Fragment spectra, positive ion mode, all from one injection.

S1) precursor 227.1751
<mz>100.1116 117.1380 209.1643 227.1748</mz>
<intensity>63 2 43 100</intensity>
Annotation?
The ion is C12H23N2O2+. Estimated probability 1.00. Retention 0.7 min.
Peak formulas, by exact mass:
  100.1116 = C6H14N+ (loss of C6H9NO2)
  209.1643 = C12H21N2O+ (loss of H2O)
  227.1748 = C12H23N2O2+ (precursor)

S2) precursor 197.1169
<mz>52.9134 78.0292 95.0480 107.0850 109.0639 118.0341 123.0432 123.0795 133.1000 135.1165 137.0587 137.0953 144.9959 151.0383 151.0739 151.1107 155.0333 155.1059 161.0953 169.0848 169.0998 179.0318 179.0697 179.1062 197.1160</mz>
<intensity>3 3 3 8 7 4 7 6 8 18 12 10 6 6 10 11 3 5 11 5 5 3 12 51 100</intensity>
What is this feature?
C11H16O3, [M+H]+: Loliolide or an isomer (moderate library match). CC1(C)CC(O)CC2(C)OC(=O)C=C12. Compound class: Organoheterocyclic compounds / Benzofurans. Retention 0.8 min.
Peak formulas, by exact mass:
  95.0480 = C6H7O+ (loss of C5H10O2)
  107.0850 = C8H11+ (loss of C3H6O3)
  109.0639 = C7H9O+ (loss of C4H8O2)
  123.0432 = C7H7O2+ (loss of C4H10O)
  123.0795 = C8H11O+ (loss of C3H6O2)
  133.1000 = C10H13+ (loss of CH2O2 + H2O)
  135.1165 = C10H15+ (loss of CH2O3)
  137.0587 = C8H9O2+ (loss of C3H8O)
  137.0953 = C9H13O+ (loss of C2H4O2)
  151.0739 = C9H11O2+ (loss of C2H6O)
  151.1107 = C10H15O+ (loss of CH2O2)
  161.0953 = C11H13O+ (loss of 2 H2O)
  179.1062 = C11H15O2+ (loss of H2O)
  197.1160 = C11H17O3+ (precursor)

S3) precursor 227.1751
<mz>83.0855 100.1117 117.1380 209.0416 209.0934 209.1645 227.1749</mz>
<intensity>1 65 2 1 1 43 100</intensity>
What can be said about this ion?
The ion is C12H23N2O2+. Estimated probability 1.00. Retention 0.9 min.
Peak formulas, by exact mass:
  100.1117 = C6H14N+ (loss of C6H9NO2)
  209.1645 = C12H21N2O+ (loss of H2O)
  227.1749 = C12H23N2O2+ (precursor)

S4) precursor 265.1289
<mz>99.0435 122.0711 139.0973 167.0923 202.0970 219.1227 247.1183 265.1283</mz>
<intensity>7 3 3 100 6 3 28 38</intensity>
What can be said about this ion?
C12H17N4O3+; most likely C12H16N4O3 as [M+H]+. No structure assigned. Estimated probability 0.75. Retention 1.0 min.
Peak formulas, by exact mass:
  99.0435 = C5H7O2+ (loss of C7H10N4O)
  167.0923 = C7H11N4O+ (loss of C5H6O2)
  202.0970 = C11H12N3O+ (loss of CH5NO2)
  247.1183 = C12H15N4O2+ (loss of H2O)
  265.1283 = C12H17N4O3+ (precursor)

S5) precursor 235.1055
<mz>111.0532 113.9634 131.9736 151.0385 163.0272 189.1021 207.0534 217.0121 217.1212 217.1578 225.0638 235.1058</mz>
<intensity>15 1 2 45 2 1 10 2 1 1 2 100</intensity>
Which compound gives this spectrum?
Unassigned. Retention 1.0 min.

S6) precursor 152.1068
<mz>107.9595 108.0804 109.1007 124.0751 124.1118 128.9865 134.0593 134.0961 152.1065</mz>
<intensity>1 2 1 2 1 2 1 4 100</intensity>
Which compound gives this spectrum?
The ion is C9H14NO+. Estimated probability 1.00. Retention 1.1 min.
Peak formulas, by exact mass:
  108.0804 = C7H10N+ (loss of C2H4O)
  109.1007 = C8H13+ (loss of HNCO)
  124.0751 = C7H10NO+ (loss of C2H4)
  124.1118 = C8H14N+ (loss of CO)
  134.0961 = C9H12N+ (loss of H2O)
  152.1065 = C9H14NO+ (precursor)
Ranked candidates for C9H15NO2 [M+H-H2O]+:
  2-(2,3,5,6,7,8-hexahydro-1H-pyrrolizin-1-yl)acetic acid, O=C(O)CC1CCN2CCCC12 (16%)
  not listed (84%)

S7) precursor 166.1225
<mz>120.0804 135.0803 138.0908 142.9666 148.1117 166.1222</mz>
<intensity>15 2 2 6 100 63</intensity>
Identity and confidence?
The ion is C10H16NO+. Estimated probability 1.00. Retention 1.3 min.
Peak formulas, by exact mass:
  120.0804 = C8H10N+ (loss of C2H6O)
  148.1117 = C10H14N+ (loss of H2O)
  166.1222 = C10H16NO+ (precursor)

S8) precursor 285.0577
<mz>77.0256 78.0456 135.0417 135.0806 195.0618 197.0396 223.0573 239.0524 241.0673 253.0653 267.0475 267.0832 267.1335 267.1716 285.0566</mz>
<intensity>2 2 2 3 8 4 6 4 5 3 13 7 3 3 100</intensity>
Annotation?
C10H14NaO8+; most likely C10H14O8 as [M+Na]+. No structure assigned. Estimated probability 0.95. Retention 1.3 min.
Peak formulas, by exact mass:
  78.0456 = C6H6+•
  135.0417 = C6H8NaO2+ (loss of C4H6O6)
  195.0618 = C8H12NaO4+ (loss of C2H2O4)
  223.0573 = C9H12NaO5+ (loss of CH2O3)
  239.0524 = C9H12NaO6+ (loss of CH2O2)
  241.0673 = C9H14NaO6+ (loss of CO2)
  267.0475 = C10H12NaO7+ (loss of H2O)
  285.0566 = C10H14NaO8+ (precursor)

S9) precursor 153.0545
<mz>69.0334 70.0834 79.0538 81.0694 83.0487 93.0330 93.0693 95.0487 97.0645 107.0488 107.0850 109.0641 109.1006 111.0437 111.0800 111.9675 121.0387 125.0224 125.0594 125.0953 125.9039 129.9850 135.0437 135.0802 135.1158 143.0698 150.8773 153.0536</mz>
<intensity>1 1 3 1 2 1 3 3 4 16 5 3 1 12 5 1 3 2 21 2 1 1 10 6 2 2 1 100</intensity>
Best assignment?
The ion is C8H9O3+. Estimated probability 1.00. Retention 1.3 min.
Peak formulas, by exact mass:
  79.0538 = C6H7+ (loss of C2H2O3)
  83.0487 = C5H7O+ (loss of C3H2O2)
  93.0330 = C6H5O+ (loss of C2H4O2)
  95.0487 = C6H7O+ (loss of C2H2O2)
  97.0645 = C6H9O+ (loss of C2O2)
  107.0488 = C7H7O+ (loss of CH2O2)
  109.0641 = C7H9O+ (loss of CO2)
  111.0437 = C6H7O2+ (loss of C2H2O)
  125.0224 = C6H5O3+ (loss of C2H4)
  125.0594 = C7H9O2+ (loss of CO)
  135.0437 = C8H7O2+ (loss of H2O)
  153.0536 = C8H9O3+ (precursor)

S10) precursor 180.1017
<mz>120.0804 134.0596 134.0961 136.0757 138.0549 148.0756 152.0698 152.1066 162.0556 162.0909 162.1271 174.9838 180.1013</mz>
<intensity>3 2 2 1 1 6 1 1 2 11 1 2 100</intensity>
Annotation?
C10H14NO2+; most likely C10H13NO2 as [M+H]+. No structure assigned. Estimated probability 0.82. Retention 1.4 min.
Peak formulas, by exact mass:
  120.0804 = C8H10N+ (loss of C2H4O2)
  134.0596 = C8H8NO+ (loss of C2H6O)
  134.0961 = C9H12N+ (loss of CH2O2)
  136.0757 = C8H10NO+ (loss of C2H4O)
  138.0549 = C7H8NO2+ (loss of C3H6)
  148.0756 = C9H10NO+ (loss of CH4O)
  152.0698 = C8H10NO2+ (loss of C2H4)
  152.1066 = C9H14NO+ (loss of CO)
  162.0909 = C10H12NO+ (loss of H2O)
  180.1013 = C10H14NO2+ (precursor)

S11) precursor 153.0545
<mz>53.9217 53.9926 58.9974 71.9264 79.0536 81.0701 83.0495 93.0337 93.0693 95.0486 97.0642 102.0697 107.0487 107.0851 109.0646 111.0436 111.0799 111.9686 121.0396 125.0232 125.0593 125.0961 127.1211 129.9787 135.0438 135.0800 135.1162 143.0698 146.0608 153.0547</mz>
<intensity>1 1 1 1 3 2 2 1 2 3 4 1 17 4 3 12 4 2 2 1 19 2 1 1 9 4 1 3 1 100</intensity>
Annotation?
The ion is C8H9O3+. Estimated probability 1.00. Retention 1.4 min.
Peak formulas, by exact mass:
  79.0536 = C6H7+ (loss of C2H2O3)
  81.0701 = C6H9+ (loss of C2O3)
  83.0495 = C5H7O+ (loss of C3H2O2)
  95.0486 = C6H7O+ (loss of C2H2O2)
  97.0642 = C6H9O+ (loss of C2O2)
  107.0487 = C7H7O+ (loss of CH2O2)
  109.0646 = C7H9O+ (loss of CO2)
  111.0436 = C6H7O2+ (loss of C2H2O)
  125.0232 = C6H5O3+ (loss of C2H4)
  125.0593 = C7H9O2+ (loss of CO)
  135.0438 = C8H7O2+ (loss of H2O)
  153.0547 = C8H9O3+ (precursor)

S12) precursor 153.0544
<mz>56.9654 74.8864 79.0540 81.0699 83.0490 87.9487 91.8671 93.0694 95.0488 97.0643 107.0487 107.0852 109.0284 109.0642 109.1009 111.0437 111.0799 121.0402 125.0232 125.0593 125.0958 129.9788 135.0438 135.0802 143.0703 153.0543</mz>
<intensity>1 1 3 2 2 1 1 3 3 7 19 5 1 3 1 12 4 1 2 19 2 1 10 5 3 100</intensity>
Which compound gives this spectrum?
The ion is C8H9O3+. Estimated probability 1.00. Retention 1.5 min.
Peak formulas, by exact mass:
  79.0540 = C6H7+ (loss of C2H2O3)
  81.0699 = C6H9+ (loss of C2O3)
  83.0490 = C5H7O+ (loss of C3H2O2)
  95.0488 = C6H7O+ (loss of C2H2O2)
  97.0643 = C6H9O+ (loss of C2O2)
  107.0487 = C7H7O+ (loss of CH2O2)
  109.0642 = C7H9O+ (loss of CO2)
  111.0437 = C6H7O2+ (loss of C2H2O)
  125.0232 = C6H5O3+ (loss of C2H4)
  125.0593 = C7H9O2+ (loss of CO)
  135.0438 = C8H7O2+ (loss of H2O)
  153.0543 = C8H9O3+ (precursor)

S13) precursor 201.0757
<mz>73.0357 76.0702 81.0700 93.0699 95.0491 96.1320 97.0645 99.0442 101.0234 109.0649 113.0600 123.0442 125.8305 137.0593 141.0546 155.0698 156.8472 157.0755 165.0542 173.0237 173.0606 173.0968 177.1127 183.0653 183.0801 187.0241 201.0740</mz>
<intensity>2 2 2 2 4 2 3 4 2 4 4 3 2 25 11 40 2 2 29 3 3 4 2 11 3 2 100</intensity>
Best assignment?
The ion is C9H13O5+. Estimated probability 0.98. Retention 1.5 min.
Peak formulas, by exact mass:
  81.0700 = C6H9+ (loss of C3H4O5)
  93.0699 = C7H9+ (loss of C2H4O5)
  95.0491 = C6H7O+ (loss of C3H6O4)
  97.0645 = C6H9O+ (loss of C3H4O4)
  99.0442 = C5H7O2+ (loss of C4H6O3)
  101.0234 = C4H5O3+ (loss of C5H8O2)
  109.0649 = C7H9O+ (loss of C2H4O4)
  113.0600 = C6H9O2+ (loss of C3H4O3)
  123.0442 = C7H7O2+ (loss of C2H6O3)
  137.0593 = C8H9O2+ (loss of CH2O2 + H2O)
  141.0546 = C7H9O3+ (loss of C2H4O2)
  155.0698 = C8H11O3+ (loss of CH2O2)
  165.0542 = C9H9O3+ (loss of 2 H2O)
  183.0653 = C9H11O4+ (loss of H2O)
  201.0740 = C9H13O5+ (precursor)

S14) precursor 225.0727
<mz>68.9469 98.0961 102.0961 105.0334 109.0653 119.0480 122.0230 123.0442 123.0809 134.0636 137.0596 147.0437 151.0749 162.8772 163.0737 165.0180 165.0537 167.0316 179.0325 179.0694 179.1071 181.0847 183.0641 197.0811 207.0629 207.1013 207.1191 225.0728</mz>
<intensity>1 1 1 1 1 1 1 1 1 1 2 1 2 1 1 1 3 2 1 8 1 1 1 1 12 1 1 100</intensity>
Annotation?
C9H14NaO5+; most likely C9H14O5 as [M+Na]+. No structure assigned. Estimated probability 0.97. Retention 1.6 min.
Peak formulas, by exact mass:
  105.0334 = C7H5O+ (loss of C2H9NaO4)
  109.0653 = C7H9O+ (loss of C2H5NaO4)
  119.0480 = C8H7O+ (loss of CH7NaO4)
  123.0442 = C7H7O2+ (loss of C2H7NaO3)
  123.0809 = C8H11O+ (loss of CH3NaO4)
  137.0596 = C8H9O2+ (loss of CH5NaO3)
  147.0437 = C9H7O2+ (loss of H7NaO3)
  151.0749 = C9H11O2+ (loss of H3NaO3)
  165.0537 = C9H9O3+ (loss of H5NaO2)
  167.0316 = C6H8NaO4+ (loss of C3H6O)
  183.0641 = C9H11O4+ (loss of H3NaO)
  207.0629 = C9H12NaO4+ (loss of H2O)
  225.0728 = C9H14NaO5+ (precursor)

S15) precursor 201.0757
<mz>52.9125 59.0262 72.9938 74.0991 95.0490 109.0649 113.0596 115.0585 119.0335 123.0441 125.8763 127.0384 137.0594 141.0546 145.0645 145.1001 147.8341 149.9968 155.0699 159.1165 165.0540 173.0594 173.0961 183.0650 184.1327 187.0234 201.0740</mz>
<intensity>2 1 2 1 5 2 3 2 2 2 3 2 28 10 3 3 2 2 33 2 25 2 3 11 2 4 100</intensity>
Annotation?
The ion is C9H13O5+. Estimated probability 0.98. Retention 1.6 min.
Peak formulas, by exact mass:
  95.0490 = C6H7O+ (loss of C3H6O4)
  109.0649 = C7H9O+ (loss of C2H4O4)
  113.0596 = C6H9O2+ (loss of C3H4O3)
  119.0335 = C4H7O4+ (loss of C5H6O)
  123.0441 = C7H7O2+ (loss of C2H6O3)
  127.0384 = C6H7O3+ (loss of C3H6O2)
  137.0594 = C8H9O2+ (loss of CH2O2 + H2O)
  141.0546 = C7H9O3+ (loss of C2H4O2)
  155.0699 = C8H11O3+ (loss of CH2O2)
  165.0540 = C9H9O3+ (loss of 2 H2O)
  183.0650 = C9H11O4+ (loss of H2O)
  201.0740 = C9H13O5+ (precursor)

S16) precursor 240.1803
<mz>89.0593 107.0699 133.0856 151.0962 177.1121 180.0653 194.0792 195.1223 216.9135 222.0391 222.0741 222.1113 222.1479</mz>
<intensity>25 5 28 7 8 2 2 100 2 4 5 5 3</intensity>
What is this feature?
C10H26NO5+; most likely C10H22O5 as [M+NH4]+. No structure assigned. Class: Organooxygen compounds. Estimated probability 0.93. Retention 1.6 min.
Peak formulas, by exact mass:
  89.0593 = C4H9O2+ (loss of C6H17NO3)
  107.0699 = C4H11O3+ (loss of C6H15NO2)
  151.0962 = C6H15O4+ (loss of C4H11NO)
  177.1121 = C8H17O4+ (loss of C2H9NO)
  195.1223 = C8H19O5+ (loss of C2H7N)
Ranked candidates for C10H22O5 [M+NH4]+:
  3,6,9,12-Tetraoxatetradecan-1-ol, CCOCCOCCOCCOCCO (43%)
  not listed (57%)

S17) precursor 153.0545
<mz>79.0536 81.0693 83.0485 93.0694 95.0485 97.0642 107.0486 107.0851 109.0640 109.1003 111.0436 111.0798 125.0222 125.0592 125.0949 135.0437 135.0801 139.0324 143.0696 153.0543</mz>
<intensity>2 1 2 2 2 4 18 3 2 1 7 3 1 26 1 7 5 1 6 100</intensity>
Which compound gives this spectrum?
The ion is C8H9O3+. Estimated probability 1.00. Retention 1.7 min.
Peak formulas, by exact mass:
  79.0536 = C6H7+ (loss of C2H2O3)
  81.0693 = C6H9+ (loss of C2O3)
  83.0485 = C5H7O+ (loss of C3H2O2)
  95.0485 = C6H7O+ (loss of C2H2O2)
  97.0642 = C6H9O+ (loss of C2O2)
  107.0486 = C7H7O+ (loss of CH2O2)
  109.0640 = C7H9O+ (loss of CO2)
  111.0436 = C6H7O2+ (loss of C2H2O)
  125.0592 = C7H9O2+ (loss of CO)
  135.0437 = C8H7O2+ (loss of H2O)
  153.0543 = C8H9O3+ (precursor)

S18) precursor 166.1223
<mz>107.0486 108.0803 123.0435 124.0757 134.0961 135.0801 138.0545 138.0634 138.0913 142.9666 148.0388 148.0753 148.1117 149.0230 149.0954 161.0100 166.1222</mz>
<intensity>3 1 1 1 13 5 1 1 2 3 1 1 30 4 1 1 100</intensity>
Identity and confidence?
The ion is C10H16NO+. Estimated probability 0.99. Retention 1.7 min.
Peak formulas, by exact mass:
  107.0486 = C7H7O+ (loss of C3H9N)
  108.0803 = C7H10N+ (loss of C3H6O)
  124.0757 = C7H10NO+ (loss of C3H6)
  134.0961 = C9H12N+ (loss of CH4O)
  135.0801 = C9H11O+ (loss of CH5N)
  138.0913 = C8H12NO+ (loss of C2H4)
  148.1117 = C10H14N+ (loss of H2O)
  166.1222 = C10H16NO+ (precursor)

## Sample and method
Source given for the study: environmental samples
Acquired on: LTQ Orbitrap Elite
Material: sea spray aerosol on filter
Project: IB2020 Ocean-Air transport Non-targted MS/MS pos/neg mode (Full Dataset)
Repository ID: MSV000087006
